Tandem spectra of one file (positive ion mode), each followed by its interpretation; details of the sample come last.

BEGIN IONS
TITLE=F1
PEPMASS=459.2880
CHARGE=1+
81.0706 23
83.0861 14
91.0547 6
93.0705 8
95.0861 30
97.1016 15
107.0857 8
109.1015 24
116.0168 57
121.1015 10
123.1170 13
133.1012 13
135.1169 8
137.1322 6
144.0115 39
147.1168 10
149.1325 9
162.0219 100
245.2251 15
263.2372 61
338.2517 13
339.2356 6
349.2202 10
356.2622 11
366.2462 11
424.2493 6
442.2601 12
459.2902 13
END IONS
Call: Best ion formula, uncertain: C23H43N2O5S+. Estimated probability 0.54. Eluted at 5.4 min.
Peaks: 81.0706 C6H9+; 83.0861 C6H11+; 91.0547 C7H7+; 93.0705 C7H9+; 95.0861 C7H11+; 97.1016 C7H13+; 107.0857 C8H11+; 109.1015 C8H13+; 116.0168 C4H6NOS+; 121.1015 C9H13+; 123.1170 C9H15+; 133.1012 C10H13+; 135.1169 C10H15+; 137.1322 C10H17+; 144.0115 C5H6NO2S+; 147.1168 C11H15+; 149.1325 C11H17+; 162.0219 C5H8NO3S+; 263.2372 C18H31O+; 338.2517 C20H36NOS+; 339.2356 C20H35O2S+; 349.2202 C21H33O2S+; 356.2622 C20H38NO2S+; 366.2462 C21H36NO2S+; 459.2902 precursor
Possible structures for C23H42N2O5S [M+H]+ (probability): CCCCCCCCCCCCC=CC(CCC(=O)O)SCC(N)C(=O)NCC(=O)O 6%; CCCCCCCCCCCCCC=CC(CC(=O)O)SCC(N)C(=O)NCC(=O)O (in silico) 3%; none of these 91%

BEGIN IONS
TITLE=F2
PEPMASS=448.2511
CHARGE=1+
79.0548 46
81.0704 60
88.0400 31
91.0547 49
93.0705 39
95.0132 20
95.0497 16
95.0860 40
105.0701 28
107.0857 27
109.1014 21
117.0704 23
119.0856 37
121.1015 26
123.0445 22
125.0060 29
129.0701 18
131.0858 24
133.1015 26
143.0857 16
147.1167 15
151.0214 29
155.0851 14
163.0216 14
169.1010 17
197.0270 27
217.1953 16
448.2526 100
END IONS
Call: Best ion formula, uncertain: C25H38NO4S+. Estimated probability 0.54. Eluted at 5.7 min.
Peaks: 79.0548 C6H7+; 81.0704 C6H9+; 88.0400 C3H6NO2+; 91.0547 C7H7+; 93.0705 C7H9+; 95.0132 C5H3O2+; 95.0497 C6H7O+; 95.0860 C7H11+; 105.0701 C8H9+; 107.0857 C8H11+; 109.1014 C8H13+; 117.0704 C9H9+; 119.0856 C9H11+; 121.1015 C9H13+; 123.0445 C7H7O2+; 125.0060 C6H5OS+; 129.0701 C10H9+; 131.0858 C10H11+; 133.1015 C10H13+; 143.0857 C11H11+; 147.1167 C11H15+; 151.0214 C8H7OS+; 155.0851 C12H11+; 163.0216 C9H7OS+; 169.1010 C13H13+; 197.0270 C9H9O3S+; 217.1953 C16H25+; 448.2526 precursor

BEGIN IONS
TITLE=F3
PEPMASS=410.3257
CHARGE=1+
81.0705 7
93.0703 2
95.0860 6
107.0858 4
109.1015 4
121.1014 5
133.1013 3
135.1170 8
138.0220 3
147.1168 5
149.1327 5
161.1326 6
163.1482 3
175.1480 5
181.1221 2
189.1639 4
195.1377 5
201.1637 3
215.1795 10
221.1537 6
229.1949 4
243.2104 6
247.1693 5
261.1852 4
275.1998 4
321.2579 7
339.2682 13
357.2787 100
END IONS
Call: ChenoDeoxyCholic acid, CC(CCC(=O)O)C1CCC2C3C(O)CC4CC(O)CCC4(C)C3CCC12C or a close isomer (C24H40O4, [M+NH4]+). Estimated probability 0.92. Eluted at 5.7 min.
Peaks: 81.0705 C6H9+; 95.0860 C7H11+; 107.0858 C8H11+; 109.1015 C8H13+; 121.1014 C9H13+; 135.1170 C10H15+; 147.1168 C11H15+; 149.1327 C11H17+; 161.1326 C12H17+; 175.1480 C13H19+; 189.1639 C14H21+; 195.1377 C12H19O2+; 215.1795 C16H23+; 221.1537 C14H21O2+; 321.2579 C24H33+; 339.2682 C24H35O+; 357.2787 C24H37O2+
Possible structures for C24H40O4 [M+NH4]+ (probability): Deoxycholic acid, CC(CCC(=O)O)C1CCC2C3CCC4CC(O)CCC4(C)C3CC(O)C12C 30%; ChenoDeoxyCholic acid, CC(CCC(=O)O)C1CCC2C3C(O)CC4CC(O)CCC4(C)C3CCC12C 11%; Hyodeoxycholic acid, CC(CCC(=O)O)C1CCC2C3CC(O)C4CC(O)CCC4(C)C3CCC12C 9%; 11beta,12beta-Dihydroxy-5beta-cholan-24-oic Acid, CC(CCC(=O)O)C1CCC2C3CCC4CCCCC4(C)C3C(O)C(O)C12C 5%; CC(CCC(=O)O)C1CCC2C3CCC4CC(O)CCC4(C)C3C(O)CC12C 5%; none of these 40%

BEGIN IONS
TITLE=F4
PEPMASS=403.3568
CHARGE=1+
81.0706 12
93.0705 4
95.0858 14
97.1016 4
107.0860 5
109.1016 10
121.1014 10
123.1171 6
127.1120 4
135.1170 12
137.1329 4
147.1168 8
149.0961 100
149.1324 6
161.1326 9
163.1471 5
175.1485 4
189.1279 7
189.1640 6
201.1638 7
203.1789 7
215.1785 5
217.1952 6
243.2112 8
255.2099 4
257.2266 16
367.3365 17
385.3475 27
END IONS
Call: The ion is C27H47O2+. Estimated probability 1.00. Eluted at 6.5 min.
Peaks: 81.0706 C6H9+; 93.0705 C7H9+; 95.0858 C7H11+; 107.0860 C8H11+; 109.1016 C8H13+; 121.1014 C9H13+; 123.1171 C9H15+; 135.1170 C10H15+; 147.1168 C11H15+; 149.0961 C10H13O+; 149.1324 C11H17+; 161.1326 C12H17+; 175.1485 C13H19+; 189.1279 C13H17O+; 189.1640 C14H21+; 201.1638 C15H21+; 203.1789 C15H23+; 217.1952 C16H25+; 243.2112 C18H27+; 257.2266 C19H29+; 367.3365 C27H43+; 385.3475 C27H45O+

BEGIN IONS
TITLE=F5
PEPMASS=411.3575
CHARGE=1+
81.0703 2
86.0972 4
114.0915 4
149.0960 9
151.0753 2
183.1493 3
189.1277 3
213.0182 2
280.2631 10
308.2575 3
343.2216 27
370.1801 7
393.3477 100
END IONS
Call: The ion is C24H47N2O3+. Estimated probability 0.91. Eluted at 6.9 min.
Peaks: 149.0960 C10H13O+; 280.2631 C18H34NO+; 393.3477 C24H45N2O2+

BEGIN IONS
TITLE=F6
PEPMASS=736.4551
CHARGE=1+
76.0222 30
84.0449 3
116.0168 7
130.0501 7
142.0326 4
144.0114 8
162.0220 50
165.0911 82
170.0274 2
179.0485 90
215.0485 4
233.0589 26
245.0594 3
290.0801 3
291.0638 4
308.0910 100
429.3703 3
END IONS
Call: Ion C39H66N3O8S+, likely [M+H]+ of C39H65N3O8S; structure open. Estimated probability 0.96. Eluted at 7.2 min.
Peaks: 76.0222 C2H6NS+; 116.0168 C4H6NOS+; 130.0501 C5H8NO3+; 144.0114 C5H6NO2S+; 162.0220 C5H8NO3S+; 165.0911 C10H13O2+; 233.0589 C8H13N2O4S+

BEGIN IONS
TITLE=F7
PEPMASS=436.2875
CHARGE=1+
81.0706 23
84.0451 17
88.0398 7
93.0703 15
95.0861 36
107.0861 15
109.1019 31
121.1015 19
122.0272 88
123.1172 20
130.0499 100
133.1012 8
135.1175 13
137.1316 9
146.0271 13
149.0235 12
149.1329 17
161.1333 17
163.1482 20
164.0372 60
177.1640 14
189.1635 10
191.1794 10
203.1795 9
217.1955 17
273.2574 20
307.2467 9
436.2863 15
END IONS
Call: Ion C25H42NO3S+, likely [M+H]+ of C25H41NO3S; structure open. Estimated probability 0.92. Eluted at 7.2 min.
Peaks: 81.0706 C6H9+; 84.0451 C4H6NO+; 88.0398 C3H6NO2+; 93.0703 C7H9+; 95.0861 C7H11+; 107.0861 C8H11+; 109.1019 C8H13+; 121.1015 C9H13+; 122.0272 C3H8NO2S+; 123.1172 C9H15+; 130.0499 C5H8NO3+; 133.1012 C10H13+; 135.1175 C10H15+; 146.0271 C5H8NO2S+; 149.0235 C8H5O3+; 149.1329 C11H17+; 161.1333 C12H17+; 163.1482 C12H19+; 164.0372 C5H10NO3S+; 177.1640 C13H21+; 189.1635 C14H21+; 191.1794 C14H23+; 203.1795 C15H23+; 217.1955 C16H25+; 273.2574 C20H33+; 307.2467 C20H35S+; 436.2863 precursor
Possible structures for C25H41NO3S [M+H]+ (probability): N-Acetyl-S-geranylgeranyl-cysteine, CC(=O)NC(CSCC=C(C)CCC=C(C)CCC=C(C)CCC=C(C)C)C(=O)O 48%; CC(=O)NC(CSC(C=C(C)CCC=C(C)C)CC=C(C)CCC=C(C)C)C(=O)O 4%; none of these 48%

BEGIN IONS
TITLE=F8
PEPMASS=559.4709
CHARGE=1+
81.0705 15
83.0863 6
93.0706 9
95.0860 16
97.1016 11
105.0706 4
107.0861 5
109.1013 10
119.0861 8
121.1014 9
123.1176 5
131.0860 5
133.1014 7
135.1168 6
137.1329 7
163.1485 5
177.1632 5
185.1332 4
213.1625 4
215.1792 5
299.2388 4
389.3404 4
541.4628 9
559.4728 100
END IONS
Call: The ion is C36H63O4+. Likely class: Fatty Acyls. Estimated probability 0.98. Eluted at 8.8 min.
Peaks: 81.0705 C6H9+; 83.0863 C6H11+; 93.0706 C7H9+; 95.0860 C7H11+; 97.1016 C7H13+; 105.0706 C8H9+; 107.0861 C8H11+; 109.1013 C8H13+; 119.0861 C9H11+; 121.1014 C9H13+; 123.1176 C9H15+; 131.0860 C10H11+; 133.1014 C10H13+; 135.1168 C10H15+; 137.1329 C10H17+; 163.1485 C12H19+; 177.1632 C13H21+; 185.1332 C14H17+; 215.1792 C16H23+; 541.4628 C36H61O3+; 559.4728 precursor

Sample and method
Organism or sample type: Mus musculus
Mass spectrometer: Q Exactive
Sample: treatment: iron-deficient diet; extract: methanol-water (4:1); method: C18 reverse phase, ESI positive, Q Exactive, microflow; health: healthy; material: feces; time: day 47
Data set: 09182020 Mouse diet study microflow
MassIVE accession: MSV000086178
